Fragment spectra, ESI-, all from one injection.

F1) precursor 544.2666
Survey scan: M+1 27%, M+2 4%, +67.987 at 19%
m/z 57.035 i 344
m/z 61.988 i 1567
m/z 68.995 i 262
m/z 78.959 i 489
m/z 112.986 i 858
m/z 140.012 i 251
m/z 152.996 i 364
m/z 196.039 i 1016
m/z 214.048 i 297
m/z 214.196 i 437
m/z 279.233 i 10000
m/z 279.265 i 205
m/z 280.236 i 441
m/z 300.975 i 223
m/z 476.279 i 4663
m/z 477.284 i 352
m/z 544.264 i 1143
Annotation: Composition C24H44NNaO9P-; not identified further. Likely class: Glycerophospholipids. Another ion of the same compound would help confirm this. Retention time: 278 s. CE 28.
Annotated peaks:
- 544.264 = C24H44NNaO9P- precursor
- 476.279 = C23H43NO7P-
- 279.233 = C18H31O2-
- 112.986 = C2H2NaO4-
- 78.959 = O3P-

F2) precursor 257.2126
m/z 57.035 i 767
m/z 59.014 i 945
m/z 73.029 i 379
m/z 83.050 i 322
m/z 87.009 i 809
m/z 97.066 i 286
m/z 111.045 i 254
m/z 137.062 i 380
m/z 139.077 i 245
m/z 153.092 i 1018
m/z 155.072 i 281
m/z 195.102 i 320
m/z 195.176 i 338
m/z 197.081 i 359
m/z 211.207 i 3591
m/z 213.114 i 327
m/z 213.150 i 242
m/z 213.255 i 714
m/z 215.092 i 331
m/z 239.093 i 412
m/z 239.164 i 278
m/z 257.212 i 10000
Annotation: Composition C15H29O3-; not identified further. Likely class: Fatty Acyls. Retention time: 283 s. CE 28.
Annotated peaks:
- 257.212 = C15H29O3- precursor
- 213.150 = C12H21O3-
- 211.207 = C14H27O-
- 195.176 = C13H23O-
- 139.077 = C8H11O2-
- 111.045 = C6H7O2-
- 97.066 = C6H9O-
- 87.009 = C3H3O3-
- 83.050 = C5H7O-
- 73.029 = C3H5O2-
- 59.014 = C2H3O2-
- 57.035 = C3H5O-

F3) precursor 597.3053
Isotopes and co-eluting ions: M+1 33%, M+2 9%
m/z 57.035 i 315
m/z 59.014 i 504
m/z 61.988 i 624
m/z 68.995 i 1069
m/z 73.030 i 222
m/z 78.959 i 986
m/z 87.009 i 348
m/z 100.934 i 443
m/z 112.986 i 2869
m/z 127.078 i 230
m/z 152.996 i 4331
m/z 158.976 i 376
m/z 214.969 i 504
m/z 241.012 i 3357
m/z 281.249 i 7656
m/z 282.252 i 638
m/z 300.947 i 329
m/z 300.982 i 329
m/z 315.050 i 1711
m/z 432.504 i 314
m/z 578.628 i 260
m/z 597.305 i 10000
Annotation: Level 3: LPI 18:1 | C27H51O12P | [M-H]-. Retention time: 289 s. CE 28.
Annotated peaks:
- 597.305 = C27H50O12P- precursor
- 315.050 = C9H16O10P-
- 281.249 = C18H33O2-
- 241.012 = C6H10O8P-
- 152.996 = C3H6O5P-
- 87.009 = C3H3O3-
- 78.959 = O3P-
- 59.014 = C2H3O2-
- 57.035 = C3H5O-

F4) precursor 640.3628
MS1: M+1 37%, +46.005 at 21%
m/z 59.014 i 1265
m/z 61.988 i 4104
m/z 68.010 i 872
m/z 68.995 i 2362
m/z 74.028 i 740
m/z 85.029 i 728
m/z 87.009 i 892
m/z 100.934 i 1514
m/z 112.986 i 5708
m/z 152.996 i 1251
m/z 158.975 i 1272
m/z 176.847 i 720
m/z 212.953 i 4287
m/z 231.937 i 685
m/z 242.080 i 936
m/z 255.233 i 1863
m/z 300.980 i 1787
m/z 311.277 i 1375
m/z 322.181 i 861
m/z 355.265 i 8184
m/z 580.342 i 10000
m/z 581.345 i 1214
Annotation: [M+HCOO]- of LPC 24:6, C32H54NO7P (rule-based lipid annotation). Retention time: 291 s. CE 28.
Annotated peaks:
- 580.342 = C31H51NO7P-
- 355.265 = C24H35O2-
- 322.181 = C21H24NO2-
- 255.233 = C16H31O2-
- 242.080 = C7H17NO6P-
- 152.996 = C3H6O5P-
- 87.009 = C3H3O3-
- 85.029 = C4H5O2-
- 59.014 = C2H3O2-

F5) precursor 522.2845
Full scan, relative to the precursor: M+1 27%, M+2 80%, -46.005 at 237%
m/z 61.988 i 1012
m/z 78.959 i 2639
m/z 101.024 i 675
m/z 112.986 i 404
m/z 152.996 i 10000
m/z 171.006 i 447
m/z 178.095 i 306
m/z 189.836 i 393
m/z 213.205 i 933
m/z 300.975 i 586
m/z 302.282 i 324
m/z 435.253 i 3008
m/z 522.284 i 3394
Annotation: Composition C24H45NO9P-; not identified further. Likely class: Glycerophospholipids. Retention time: 292 s. CE 28.
Annotated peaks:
- 522.284 = C24H45NO9P- precursor
- 435.253 = C21H40O7P-
- 171.006 = C3H8O6P-
- 152.996 = C3H6O5P-
- 101.024 = C4H5O3-
- 78.959 = O3P-

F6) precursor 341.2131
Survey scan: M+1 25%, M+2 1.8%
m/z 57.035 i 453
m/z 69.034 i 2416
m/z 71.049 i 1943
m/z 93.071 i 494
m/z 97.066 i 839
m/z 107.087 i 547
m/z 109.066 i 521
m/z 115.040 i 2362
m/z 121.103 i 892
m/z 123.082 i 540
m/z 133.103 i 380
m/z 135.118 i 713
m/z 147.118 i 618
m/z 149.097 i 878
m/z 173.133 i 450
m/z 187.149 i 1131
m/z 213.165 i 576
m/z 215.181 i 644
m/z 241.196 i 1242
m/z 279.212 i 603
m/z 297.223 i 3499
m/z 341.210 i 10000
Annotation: C22H30O3, seen as [M-H]-: FA 22:7;O. Only the carbons, unsaturation and extra oxygens of the chain are known. Retention time: 293 s. CE 28.
Annotated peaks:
- 341.210 = C22H29O3- precursor
- 297.223 = C21H29O-
- 279.212 = C21H27-
- 241.196 = C18H25-
- 215.181 = C16H23-
- 213.165 = C16H21-
- 187.149 = C14H19-
- 173.133 = C13H17-
- 149.097 = C10H13O-
- 147.118 = C11H15-
- 135.118 = C10H15-
- 133.103 = C10H13-
- 123.082 = C8H11O-
- 121.103 = C9H13-
- 115.040 = C5H7O3-
- 109.066 = C7H9O-
- 107.087 = C8H11-
- 97.066 = C6H9O-
- 93.071 = C7H9-
- 71.049 = C4H7O-
- 69.034 = C4H5O-
- 57.035 = C3H5O-

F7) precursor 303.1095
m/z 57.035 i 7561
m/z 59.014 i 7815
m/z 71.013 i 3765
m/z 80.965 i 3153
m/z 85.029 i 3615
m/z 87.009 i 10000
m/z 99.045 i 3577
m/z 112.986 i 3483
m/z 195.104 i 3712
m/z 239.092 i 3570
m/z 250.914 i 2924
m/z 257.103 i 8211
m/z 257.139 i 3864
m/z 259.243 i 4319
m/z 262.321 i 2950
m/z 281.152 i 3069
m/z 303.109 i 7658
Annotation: Composition C13H19O8-; not identified further. Another ion of the same compound would help confirm this. Retention time: 294 s. CE 28.
Annotated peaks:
- 303.109 = C13H19O8- precursor
- 257.103 = C12H17O6-
- 239.092 = C12H15O5-
- 195.104 = C11H15O3-
- 99.045 = C5H7O2-
- 87.009 = C3H3O3-
- 85.029 = C4H5O2-
- 71.013 = C3H3O2-
- 59.014 = C2H3O2-
- 57.035 = C3H5O-

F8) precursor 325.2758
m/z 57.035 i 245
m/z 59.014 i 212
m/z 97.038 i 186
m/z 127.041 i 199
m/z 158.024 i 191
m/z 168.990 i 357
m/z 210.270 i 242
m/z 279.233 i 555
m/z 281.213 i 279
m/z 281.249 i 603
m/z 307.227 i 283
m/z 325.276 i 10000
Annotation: Composition C20H37O3-; not identified further. Retention time: 295 s. CE 28.
Annotated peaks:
- 325.276 = C20H37O3- precursor
- 281.249 = C18H33O2-
- 281.213 = C17H29O3-
- 279.233 = C18H31O2-
- 59.014 = C2H3O2-
- 57.035 = C3H5O-
Structure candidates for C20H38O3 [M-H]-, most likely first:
- 18-ethoxyoctadec-9-enoic acid, CCOCCCCCCCCC=CCCCCCCCC(=O)O 20%
- 3-ethoxyoctadec-11-enoic acid, CCCCCCC=CCCCCCCCC(CC(=O)O)OCC 5%
- something else 75%

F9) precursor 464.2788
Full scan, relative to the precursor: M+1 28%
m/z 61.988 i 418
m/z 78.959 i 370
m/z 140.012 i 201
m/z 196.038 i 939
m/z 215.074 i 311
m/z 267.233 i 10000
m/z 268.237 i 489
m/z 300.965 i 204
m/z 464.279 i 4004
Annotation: Level 3: LPE 17:1 | C22H44NO7P | [M-H]-. Retention time: 296 s. CE 28.
Annotated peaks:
- 464.279 = C22H43NO7P- precursor
- 267.233 = C17H31O2-
- 196.038 = C5H11NO5P-

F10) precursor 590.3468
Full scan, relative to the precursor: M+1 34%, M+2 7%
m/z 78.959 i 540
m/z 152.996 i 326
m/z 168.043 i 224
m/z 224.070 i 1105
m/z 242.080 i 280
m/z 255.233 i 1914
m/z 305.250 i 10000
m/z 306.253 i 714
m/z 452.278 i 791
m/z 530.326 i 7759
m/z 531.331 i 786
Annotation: Lipid: LPC 20:3 (C28H52NO7P, [M+HCOO]-). Retention time: 297 s. CE 28.
Annotated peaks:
- 530.326 = C27H49NO7P-
- 452.278 = C21H43NO7P-
- 305.250 = C20H33O2-
- 255.233 = C16H31O2-
- 224.070 = C7H15NO5P-
- 78.959 = O3P-

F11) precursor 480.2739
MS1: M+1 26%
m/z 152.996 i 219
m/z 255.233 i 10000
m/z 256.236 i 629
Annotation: Ion C22H43NO8P-, likely [M-H]- of C22H44NO8P; structure open. Retention time: 297 s. CE 28.
Annotated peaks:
- 255.233 = C16H31O2-
Structure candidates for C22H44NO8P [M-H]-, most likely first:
- CCCCCCCCCCCCCCCC(=O)OCC(O)COP(=O)(O)OCCNC=O (in silico) 10%
- CCCCCCCCCCCCCCCC(=O)OCC(COP(=O)(O)OCCN)OC=O (in silico) 7%
- something else 83%

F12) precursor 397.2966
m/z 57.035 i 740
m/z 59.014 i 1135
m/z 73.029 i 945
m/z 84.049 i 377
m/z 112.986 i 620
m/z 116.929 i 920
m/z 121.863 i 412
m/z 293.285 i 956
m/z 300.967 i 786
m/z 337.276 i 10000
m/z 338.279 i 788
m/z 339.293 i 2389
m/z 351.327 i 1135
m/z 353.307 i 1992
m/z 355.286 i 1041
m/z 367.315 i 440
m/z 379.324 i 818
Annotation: Composition C23H41O5-; not identified further. Retention time: 298 s. CE 28.
Annotated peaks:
- 355.286 = C21H39O4-
- 353.307 = C22H41O3-
- 337.276 = C21H37O3-
- 293.285 = C20H37O-
- 73.029 = C3H5O2-
- 59.014 = C2H3O2-
- 57.035 = C3H5O-

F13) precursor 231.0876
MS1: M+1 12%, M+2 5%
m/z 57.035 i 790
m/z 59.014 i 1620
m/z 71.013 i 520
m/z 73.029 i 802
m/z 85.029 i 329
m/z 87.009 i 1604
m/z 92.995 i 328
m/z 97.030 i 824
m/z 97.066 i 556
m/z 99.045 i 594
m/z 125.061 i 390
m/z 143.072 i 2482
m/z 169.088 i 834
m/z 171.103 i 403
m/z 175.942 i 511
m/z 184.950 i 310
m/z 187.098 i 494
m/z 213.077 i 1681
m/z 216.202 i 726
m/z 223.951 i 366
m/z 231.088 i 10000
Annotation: Composition C10H15O6-; not identified further. Retention time: 298 s. CE 28.
Annotated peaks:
- 231.088 = C10H15O6- precursor
- 213.077 = C10H13O5-
- 187.098 = C9H15O4-
- 169.088 = C9H13O3-
- 143.072 = C7H11O3-
- 125.061 = C7H9O2-
- 99.045 = C5H7O2-
- 97.066 = C6H9O-
- 97.030 = C5H5O2-
- 87.009 = C3H3O3-
- 85.029 = C4H5O2-
- 73.029 = C3H5O2-
- 71.013 = C3H3O2-
- 59.014 = C2H3O2-
- 57.035 = C3H5O-

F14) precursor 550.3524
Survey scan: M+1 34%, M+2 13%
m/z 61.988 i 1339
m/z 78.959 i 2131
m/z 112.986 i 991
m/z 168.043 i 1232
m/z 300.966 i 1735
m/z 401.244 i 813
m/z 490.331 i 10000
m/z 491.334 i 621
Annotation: Composition C27H53NO8P-; not identified further. Likely class: Glycerophospholipids. Retention time: 302 s. CE 28.
Annotated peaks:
- 490.331 = C25H49NO6P-
- 168.043 = C4H11NO4P-
- 78.959 = O3P-

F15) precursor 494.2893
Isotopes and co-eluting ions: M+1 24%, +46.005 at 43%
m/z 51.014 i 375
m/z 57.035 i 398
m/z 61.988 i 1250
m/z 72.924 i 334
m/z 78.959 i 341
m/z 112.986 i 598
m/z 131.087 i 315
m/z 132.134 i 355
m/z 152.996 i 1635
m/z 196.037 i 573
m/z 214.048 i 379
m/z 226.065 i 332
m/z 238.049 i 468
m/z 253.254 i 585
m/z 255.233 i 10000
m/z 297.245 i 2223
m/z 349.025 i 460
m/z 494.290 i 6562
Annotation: Composition C23H45NO8P-; not identified further. Retention time: 302 s. CE 28.
Annotated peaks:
- 494.290 = C23H45NO8P- precursor
- 297.245 = C18H33O3-
- 255.233 = C16H31O2-
- 253.254 = C17H33O-
- 238.049 = C7H13NO6P-
- 152.996 = C3H6O5P-

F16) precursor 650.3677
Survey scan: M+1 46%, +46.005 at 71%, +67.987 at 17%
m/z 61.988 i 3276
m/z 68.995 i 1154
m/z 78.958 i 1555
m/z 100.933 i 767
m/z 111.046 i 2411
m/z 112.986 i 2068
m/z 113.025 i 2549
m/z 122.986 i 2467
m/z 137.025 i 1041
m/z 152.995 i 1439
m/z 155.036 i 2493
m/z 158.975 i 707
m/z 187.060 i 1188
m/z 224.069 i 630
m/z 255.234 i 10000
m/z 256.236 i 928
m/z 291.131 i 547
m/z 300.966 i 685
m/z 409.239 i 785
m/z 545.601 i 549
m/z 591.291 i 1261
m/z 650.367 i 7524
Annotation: Composition C31H57NO11P-; not identified further. Likely class: Glycerophospholipids. Retention time: 303 s. CE 28.
Annotated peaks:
- 650.367 = C31H57NO11P- precursor
- 255.234 = C16H31O2-
- 224.069 = C7H15NO5P-
- 155.036 = C7H7O4-
- 152.995 = C3H6O5P-
- 137.025 = C7H5O3-
- 122.986 = C2H4O4P-
- 113.025 = C5H5O3-
- 111.046 = C6H7O2-
- 78.958 = O3P-

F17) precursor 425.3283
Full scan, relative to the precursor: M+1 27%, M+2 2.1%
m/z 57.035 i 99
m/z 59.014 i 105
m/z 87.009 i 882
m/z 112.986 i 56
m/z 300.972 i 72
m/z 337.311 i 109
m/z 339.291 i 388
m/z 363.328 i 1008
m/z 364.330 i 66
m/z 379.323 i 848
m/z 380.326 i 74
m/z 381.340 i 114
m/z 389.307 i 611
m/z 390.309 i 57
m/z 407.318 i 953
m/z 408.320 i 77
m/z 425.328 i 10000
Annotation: Composition C25H45O5-; not identified further. Retention time: 304 s. CE 28.
Annotated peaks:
- 425.328 = C25H45O5- precursor
- 407.318 = C25H43O4-
- 389.307 = C25H41O3-
- 379.323 = C24H43O3-
- 363.328 = C24H43O2-
- 339.291 = C21H39O3-
- 337.311 = C22H41O2-
- 87.009 = C3H3O3-
- 59.014 = C2H3O2-
- 57.035 = C3H5O-

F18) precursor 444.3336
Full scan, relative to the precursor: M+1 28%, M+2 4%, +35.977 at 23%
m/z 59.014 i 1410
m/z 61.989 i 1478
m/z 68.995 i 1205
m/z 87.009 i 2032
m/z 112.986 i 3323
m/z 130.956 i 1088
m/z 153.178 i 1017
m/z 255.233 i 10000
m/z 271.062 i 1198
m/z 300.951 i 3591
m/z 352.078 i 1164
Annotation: Composition C24H46NO6-; not identified further. Retention time: 304 s. CE 28.
Annotated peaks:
- 255.233 = C16H31O2-
- 87.009 = C3H3O3-
- 59.014 = C2H3O2-

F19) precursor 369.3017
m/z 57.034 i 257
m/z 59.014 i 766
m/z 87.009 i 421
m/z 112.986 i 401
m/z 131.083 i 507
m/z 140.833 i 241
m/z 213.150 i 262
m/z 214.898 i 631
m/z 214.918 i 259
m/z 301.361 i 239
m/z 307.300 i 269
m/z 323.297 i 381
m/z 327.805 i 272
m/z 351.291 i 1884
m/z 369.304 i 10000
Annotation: Composition C22H41O4-; not identified further. Retention time: 305 s. CE 28.
Annotated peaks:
- 369.304 = C22H41O4- precursor
- 351.291 = C22H39O3-
- 213.150 = C12H21O3-
- 87.009 = C3H3O3-
- 59.014 = C2H3O2-
- 57.034 = C3H5O-

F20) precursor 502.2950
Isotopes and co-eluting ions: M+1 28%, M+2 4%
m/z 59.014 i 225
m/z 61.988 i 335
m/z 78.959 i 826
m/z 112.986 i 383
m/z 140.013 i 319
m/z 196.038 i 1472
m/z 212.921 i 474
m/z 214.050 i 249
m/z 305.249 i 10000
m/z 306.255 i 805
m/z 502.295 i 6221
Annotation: Lipid: LPE 20:3 (C25H46NO7P, [M-H]-). Retention time: 307 s. CE 28.
Annotated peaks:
- 502.295 = C25H45NO7P- precursor
- 305.249 = C20H33O2-
- 196.038 = C5H11NO5P-
- 78.959 = O3P-

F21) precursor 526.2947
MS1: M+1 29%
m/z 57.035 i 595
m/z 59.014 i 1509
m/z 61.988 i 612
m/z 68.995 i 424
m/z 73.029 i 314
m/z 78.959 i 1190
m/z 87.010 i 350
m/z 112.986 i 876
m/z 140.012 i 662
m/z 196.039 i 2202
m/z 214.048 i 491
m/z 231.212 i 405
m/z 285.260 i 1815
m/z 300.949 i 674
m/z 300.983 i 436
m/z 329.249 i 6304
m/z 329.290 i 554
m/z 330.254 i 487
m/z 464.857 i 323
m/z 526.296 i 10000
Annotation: Lipid: LPE 22:5 (C27H46NO7P, [M-H]-). Retention time: 307 s. CE 28.
Annotated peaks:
- 526.296 = C27H45NO7P- precursor
- 329.249 = C22H33O2-
- 285.260 = C21H33-
- 231.212 = C17H27-
- 214.048 = C5H13NO6P-
- 196.039 = C5H11NO5P-
- 140.012 = C2H7NO4P-
- 87.010 = C3H3O3-
- 78.959 = O3P-
- 73.029 = C3H5O2-
- 59.014 = C2H3O2-
- 57.035 = C3H5O-

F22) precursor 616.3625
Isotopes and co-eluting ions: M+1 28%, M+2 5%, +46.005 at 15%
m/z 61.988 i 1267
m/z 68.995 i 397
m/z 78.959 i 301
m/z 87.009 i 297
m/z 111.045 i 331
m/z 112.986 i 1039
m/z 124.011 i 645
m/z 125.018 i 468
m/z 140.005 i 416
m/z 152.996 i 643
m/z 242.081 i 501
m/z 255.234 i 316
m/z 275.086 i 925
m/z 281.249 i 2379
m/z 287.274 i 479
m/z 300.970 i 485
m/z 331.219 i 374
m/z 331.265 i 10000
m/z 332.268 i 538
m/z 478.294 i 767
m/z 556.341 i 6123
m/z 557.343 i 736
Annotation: Fragments are those of a lysophosphatidylcholine. Mass fits LPC 22:4, C30H54NO7P, as [M+HCOO]-. Retention time: 308 s. CE 28.
Annotated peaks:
- 556.341 = C29H51NO7P-
- 478.294 = C23H45NO7P-
- 331.265 = C22H35O2-
- 287.274 = C21H35-
- 281.249 = C18H33O2-
- 242.081 = C7H17NO6P-
- 152.996 = C3H6O5P-

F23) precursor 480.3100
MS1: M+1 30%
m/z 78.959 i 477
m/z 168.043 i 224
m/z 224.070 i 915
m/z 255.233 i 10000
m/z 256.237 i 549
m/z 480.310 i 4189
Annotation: Composition C23H47NO7P-; not identified further. Retention time: 313 s. CE 28.
Annotated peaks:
- 480.310 = C23H47NO7P- precursor
- 255.233 = C16H31O2-
- 224.070 = C7H15NO5P-
- 78.959 = O3P-

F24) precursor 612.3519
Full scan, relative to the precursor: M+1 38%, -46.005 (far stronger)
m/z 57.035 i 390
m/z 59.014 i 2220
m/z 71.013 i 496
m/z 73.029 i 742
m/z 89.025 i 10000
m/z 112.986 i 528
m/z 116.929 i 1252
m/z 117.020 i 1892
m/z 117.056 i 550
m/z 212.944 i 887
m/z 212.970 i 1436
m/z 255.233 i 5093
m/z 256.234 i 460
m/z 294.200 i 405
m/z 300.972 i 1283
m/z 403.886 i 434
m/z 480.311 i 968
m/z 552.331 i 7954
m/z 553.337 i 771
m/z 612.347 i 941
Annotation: Composition C28H55NO11P-; not identified further. Another ion of the same compound would help confirm this. Retention time: 314 s. CE 28.
Annotated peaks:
- 612.347 = C28H55NO11P- precursor
- 552.331 = C26H51NO9P-
- 480.311 = C23H47NO7P-
- 255.233 = C16H31O2-
- 212.944 = C3H2O9P-
- 117.056 = C5H9O3-
- 117.020 = C4H5O4-
- 89.025 = C3H5O3-
- 73.029 = C3H5O2-
- 71.013 = C3H3O2-
- 59.014 = C2H3O2-

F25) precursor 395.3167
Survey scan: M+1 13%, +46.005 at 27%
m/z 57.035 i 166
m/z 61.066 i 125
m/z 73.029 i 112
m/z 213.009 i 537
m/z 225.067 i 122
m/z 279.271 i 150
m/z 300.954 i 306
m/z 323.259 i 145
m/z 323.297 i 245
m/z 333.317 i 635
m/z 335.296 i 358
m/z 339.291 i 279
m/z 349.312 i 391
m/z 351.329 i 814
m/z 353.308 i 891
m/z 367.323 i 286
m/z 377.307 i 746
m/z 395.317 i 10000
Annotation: Composition C24H43O4-; not identified further. Retention time: 316 s. CE 28.
Annotated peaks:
- 395.317 = C24H43O4- precursor
- 377.307 = C24H41O3-
- 367.323 = C23H43O3-
- 353.308 = C22H41O3-
- 349.312 = C23H41O2-
- 339.291 = C21H39O3-
- 335.296 = C22H39O2-
- 333.317 = C23H41O-
- 323.297 = C21H39O2-
- 323.259 = C20H35O3-
- 279.271 = C19H35O-
- 73.029 = C3H5O2-
- 61.066 = C3H9O-
- 57.035 = C3H5O-

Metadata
Sample origin: Mus musculus
MS platform: Thermo Q Exactive HF hybrid Orbitrap
Study design: Lipidomics of liver from wild-type and Cyp2c44 knockout mice on standard chow, testing whether loss of the epoxygenase changes hepatic lipid and fatty acid levels. Liver homogenates were analysed in positive and negative ionisation modes.
Material: liver
Medium: standard chow diet
Project: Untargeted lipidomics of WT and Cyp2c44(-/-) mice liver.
